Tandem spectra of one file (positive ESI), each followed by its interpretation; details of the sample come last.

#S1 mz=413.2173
strong (>30%): 251.1642 [C15H23O3+ loss of C6H10O5] 215.1430 [C15H19O+ loss of C6H14O7] 233.1535 [C15H21O2+ loss of C6H12O6] 175.1123 [C12H15O+] 413.2162 [precursor] 197.1326 [C15H17+]
medium (5-30%): 189.1274 [C13H17O+] 247.1015 187.1482 [C14H19+] 355.1739 173.1326 [C13H17+] 85.0288 [C4H5O2+] 161.1326 [C12H17+] 369.1529 133.1013 [C10H13+] 93.0703 [C7H9+] 107.0859 [C8H11+] 105.0705 [C8H9+]
Annotation?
Ion C21H33O8+, likely [M+H]+ of C21H32O8; structure open. RT 4.3 min.

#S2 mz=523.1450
strong (>30%): 163.0390 [C9H7O3+]
medium (5-30%): 331.0812 [C17H15O7+ loss of C7H12O6] 169.0496 [C8H9O4+]
Which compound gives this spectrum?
Best ion formula, uncertain: C24H27O13+. RT 4.3 min.

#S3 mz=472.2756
strong (>30%): 143.1431 [C9H19O+]
medium (5-30%): 161.1536 [C9H21O2+] 69.0706 [C5H9+] 83.0861 [C6H11+] 133.0496 [C5H9O4+] 85.0289 [C4H5O2+] 145.0495 [C6H9O4+] 125.1327 [C9H17+] 97.0288 [C5H5O2+] 223.0604 [C11H11O5+] 57.0706 [C4H9+] 73.0291 [C3H5O2+] 115.0394 [C5H7O3+] 127.0392 [C6H7O3+]
weak (<5%): 224.0635 163.0600 259.0811
What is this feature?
Ion C20H42NO11+, likely [M+NH4]+ of C20H38O11; structure open. Class: Fatty Acyls. RT 4.2 min.

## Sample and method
Study organism: Viridiplantae
Instrument: Orbitrap Fusion
Setting: botanical garden, adult live plants
Study: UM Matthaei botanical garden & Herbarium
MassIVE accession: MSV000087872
